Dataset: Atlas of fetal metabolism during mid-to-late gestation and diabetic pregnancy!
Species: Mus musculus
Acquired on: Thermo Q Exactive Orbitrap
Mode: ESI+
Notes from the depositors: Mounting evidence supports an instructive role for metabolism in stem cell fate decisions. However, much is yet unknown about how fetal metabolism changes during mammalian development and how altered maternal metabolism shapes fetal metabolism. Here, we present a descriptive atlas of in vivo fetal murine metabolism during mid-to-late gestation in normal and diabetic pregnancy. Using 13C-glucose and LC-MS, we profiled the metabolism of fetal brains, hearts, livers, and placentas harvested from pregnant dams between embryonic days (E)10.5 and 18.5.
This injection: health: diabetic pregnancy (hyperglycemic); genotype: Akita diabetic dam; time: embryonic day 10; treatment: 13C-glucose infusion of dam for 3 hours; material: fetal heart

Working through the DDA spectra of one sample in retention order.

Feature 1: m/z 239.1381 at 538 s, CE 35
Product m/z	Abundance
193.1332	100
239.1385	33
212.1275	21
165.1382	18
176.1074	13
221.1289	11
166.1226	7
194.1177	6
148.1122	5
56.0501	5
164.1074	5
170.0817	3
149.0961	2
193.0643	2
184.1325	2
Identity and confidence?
Ion formula C12H19N2O3+; adduct and structure open. Likely class: Carboxylic acids and derivatives. (p = 0.98).
Peak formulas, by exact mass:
- 239.1385 precursor
- 221.1289 C12H17N2O2+ (H2O lost)
- 212.1275 C11H18NO3+ (HCN lost)
- 194.1177 C11H16NO2+ (CH3NO lost)
- 193.1332 C11H17N2O+ (CH2O2 lost)
- 176.1074 C11H14NO+ (CH5NO2 lost)
- 166.1226 C10H16NO+ (C2H3NO2 lost)
- 165.1382 C10H17N2+ (C2H2O3 lost)
- 164.1074 C10H14NO+ (C2H5NO2 lost)
- 148.1122 C10H14N+ (C2H5NO3 lost)
- 56.0501 C3H6N+
Structure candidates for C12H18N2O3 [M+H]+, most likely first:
- O=C(O)C1C2CNCC(C2)C2CCCC(=O)N21: 0.04
- 2-amino-6-(2-formyl-5-methylpyrrol-1-yl)hexanoic acid, Cc1ccc(C=O)n1CCCCC(N)C(=O)O (in silico): 0.04
- O=C(O)C1CC2(CN1)CC1(CCCC1)NC2=O: 0.03
- none of these: 0.89

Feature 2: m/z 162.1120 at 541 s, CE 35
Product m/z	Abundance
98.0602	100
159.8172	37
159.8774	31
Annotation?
Ion formula C7H16NO3+; adduct and structure open. (p = 0.98).
Peak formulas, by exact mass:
- 98.0602 C5H8NO+ (C2H8O2 lost)

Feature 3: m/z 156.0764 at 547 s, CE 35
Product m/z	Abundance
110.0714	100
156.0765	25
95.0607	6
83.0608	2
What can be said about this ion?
histidine, NC(Cc1c[nH]cn1)C(=O)O; C6H9N3O2, [M+H]+. No standard was run. (p = 0.91).
Peak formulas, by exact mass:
- 156.0765 precursor
- 110.0714 C5H8N3+ histidine immonium
- 95.0607 C5H7N2+ (CH3NO2 lost)
Structure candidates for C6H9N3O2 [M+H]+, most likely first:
- histidine, NC(Cc1c[nH]cn1)C(=O)O: 0.91
- none of these: 0.09

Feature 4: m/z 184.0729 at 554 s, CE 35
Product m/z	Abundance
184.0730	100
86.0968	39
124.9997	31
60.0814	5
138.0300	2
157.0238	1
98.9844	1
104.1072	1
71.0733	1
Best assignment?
Ion formula C5H15NO4P+; adduct and structure open. (p = 1.00).
Peak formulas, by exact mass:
- 184.0730 precursor
- 124.9997 C2H6O4P+ (C3H9N lost)
- 86.0968 C5H12N+ (H3PO4 lost)
- 60.0814 C3H10N+

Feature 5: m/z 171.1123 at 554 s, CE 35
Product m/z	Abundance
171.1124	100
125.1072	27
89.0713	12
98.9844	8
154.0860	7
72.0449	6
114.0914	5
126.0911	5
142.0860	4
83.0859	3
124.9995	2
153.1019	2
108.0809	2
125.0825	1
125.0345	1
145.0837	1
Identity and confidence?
Ion formula C8H15N2O2+; adduct and structure open. (p = 0.99).
Peak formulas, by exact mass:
- 171.1124 precursor
- 154.0860 C8H12NO2+ (NH3 lost)
- 153.1019 C8H13N2O+ (H2O lost)
- 142.0860 C7H12NO2+ (CH3N lost)
- 126.0911 C7H12NO+ (CH3NO lost)
- 125.1072 C7H13N2+ (CH2O2 lost)
- 114.0914 C6H12NO+ (C2H3NO lost)
- 108.0809 C7H10N+ (CH5NO2 lost)
- 89.0713 C3H9N2O+ (C5H6O lost)
- 83.0859 C6H11+ (C2H4N2O2 lost)
- 72.0449 C3H6NO+ (C5H9NO lost)

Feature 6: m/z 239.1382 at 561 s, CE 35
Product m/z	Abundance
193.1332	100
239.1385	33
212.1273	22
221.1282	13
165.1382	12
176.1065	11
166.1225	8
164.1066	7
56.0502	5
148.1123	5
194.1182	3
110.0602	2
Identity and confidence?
Ion formula C12H19N2O3+; adduct and structure open. Likely class: Carboxylic acids and derivatives. (p = 0.98).
Peak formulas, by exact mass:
- 239.1385 precursor
- 221.1282 C12H17N2O2+ (H2O lost)
- 212.1273 C11H18NO3+ (HCN lost)
- 193.1332 C11H17N2O+ (CH2O2 lost)
- 176.1065 C11H14NO+ (CH5NO2 lost)
- 166.1225 C10H16NO+ (C2H3NO2 lost)
- 165.1382 C10H17N2+ (C2H2O3 lost)
- 164.1066 C10H14NO+ (C2H5NO2 lost)
- 148.1123 C10H14N+ (C2H5NO3 lost)
- 56.0502 C3H6N+
Structure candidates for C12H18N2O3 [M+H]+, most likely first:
- O=C(O)C1C2CNCC(C2)C2CCCC(=O)N21: 0.04
- 2-amino-6-(2-formyl-5-methylpyrrol-1-yl)hexanoic acid, Cc1ccc(C=O)n1CCCCC(N)C(=O)O (in silico): 0.04
- O=C(O)C1CC2(CN1)CC1(CCCC1)NC2=O: 0.03
- none of these: 0.89

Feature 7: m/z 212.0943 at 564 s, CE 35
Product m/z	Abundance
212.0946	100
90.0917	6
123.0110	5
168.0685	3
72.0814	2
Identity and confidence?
Ion formula C7H18NO4S+; adduct and structure open. (p = 1.00).
Peak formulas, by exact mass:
- 212.0946 precursor
- 168.0685 C5H14NO3S+ (C2H4O lost)
- 123.0110 C3H7O3S+ (C4H11NO lost)
- 90.0917 C4H12NO+
- 72.0814 C4H10N+
Structure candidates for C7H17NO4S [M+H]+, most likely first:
- C[N+](C)(CCO)CCCS(=O)(=O)[O-]: 0.30
- none of these: 0.70

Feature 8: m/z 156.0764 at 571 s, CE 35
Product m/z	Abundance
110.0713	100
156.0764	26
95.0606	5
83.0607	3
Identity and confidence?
histidine, NC(Cc1c[nH]cn1)C(=O)O; C6H9N3O2, [M+H]+. No standard was run. (p = 0.91).
Peak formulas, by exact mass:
- 156.0764 precursor
- 110.0713 C5H8N3+ histidine immonium
- 95.0606 C5H7N2+ (CH3NO2 lost)
Structure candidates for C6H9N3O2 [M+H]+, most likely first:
- histidine, NC(Cc1c[nH]cn1)C(=O)O: 0.91
- none of these: 0.09

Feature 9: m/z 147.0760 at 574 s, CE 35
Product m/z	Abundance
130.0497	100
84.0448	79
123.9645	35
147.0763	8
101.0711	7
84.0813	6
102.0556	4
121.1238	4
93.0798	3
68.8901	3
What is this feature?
[M+H]+, C5H10N2O3, N=C(O)CCC(N)C(=O)O, Glutamine [level 2].
Peak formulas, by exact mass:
- 147.0763 precursor
- 130.0497 C5H8NO3+ (NH3 lost)
- 102.0556 C4H8NO2+ (CH3NO lost)
- 101.0711 C4H9N2O+ (CH2O2 lost)
- 84.0448 C4H6NO+ (CH5NO2 lost)

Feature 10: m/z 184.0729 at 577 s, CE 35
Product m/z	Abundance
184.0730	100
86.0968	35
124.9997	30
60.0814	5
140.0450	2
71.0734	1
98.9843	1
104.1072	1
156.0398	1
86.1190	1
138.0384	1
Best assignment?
Ion formula C5H15NO4P+; adduct and structure open. (p = 1.00).
Peak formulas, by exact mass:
- 184.0730 precursor
- 124.9997 C2H6O4P+ (C3H9N lost)
- 86.0968 C5H12N+ (H3PO4 lost)
- 60.0814 C3H10N+

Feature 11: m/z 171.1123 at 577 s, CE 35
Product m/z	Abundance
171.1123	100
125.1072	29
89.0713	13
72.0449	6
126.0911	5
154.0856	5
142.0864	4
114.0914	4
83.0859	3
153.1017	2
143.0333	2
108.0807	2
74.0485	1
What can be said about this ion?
Ion formula C8H15N2O2+; adduct and structure open. (p = 0.99).
Peak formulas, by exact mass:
- 171.1123 precursor
- 154.0856 C8H12NO2+ (NH3 lost)
- 153.1017 C8H13N2O+ (H2O lost)
- 142.0864 C7H12NO2+ (CH3N lost)
- 126.0911 C7H12NO+ (CH3NO lost)
- 125.1072 C7H13N2+ (CH2O2 lost)
- 114.0914 C6H12NO+ (C2H3NO lost)
- 108.0807 C7H10N+ (CH5NO2 lost)
- 89.0713 C3H9N2O+ (C5H6O lost)
- 83.0859 C6H11+ (C2H4N2O2 lost)
- 72.0449 C3H6NO+ (C5H9NO lost)
Structure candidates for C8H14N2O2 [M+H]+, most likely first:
- 1,5-diazecane-2,6-dione, O=C1CCCCNC(=O)CCN1: 0.10
- none of these: 0.90

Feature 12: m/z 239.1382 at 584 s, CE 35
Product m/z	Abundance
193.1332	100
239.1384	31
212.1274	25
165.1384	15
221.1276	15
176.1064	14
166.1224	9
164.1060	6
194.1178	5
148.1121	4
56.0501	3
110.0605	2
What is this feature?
Ion formula C12H19N2O3+; adduct and structure open. Likely class: Carboxylic acids and derivatives. (p = 0.98).
Peak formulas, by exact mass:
- 239.1384 precursor
- 221.1276 C12H17N2O2+ (H2O lost)
- 212.1274 C11H18NO3+ (HCN lost)
- 194.1178 C11H16NO2+ (CH3NO lost)
- 193.1332 C11H17N2O+ (CH2O2 lost)
- 176.1064 C11H14NO+ (CH5NO2 lost)
- 166.1224 C10H16NO+ (C2H3NO2 lost)
- 165.1384 C10H17N2+ (C2H2O3 lost)
- 164.1060 C10H14NO+ (C2H5NO2 lost)
- 148.1121 C10H14N+ (C2H5NO3 lost)
Structure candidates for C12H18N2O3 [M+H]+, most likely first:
- O=C(O)C1C2CNCC(C2)C2CCCC(=O)N21: 0.04
- 2-amino-6-(2-formyl-5-methylpyrrol-1-yl)hexanoic acid, Cc1ccc(C=O)n1CCCCC(N)C(=O)O (in silico): 0.04
- O=C(O)C1CC2(CN1)CC1(CCCC1)NC2=O: 0.03
- none of these: 0.89
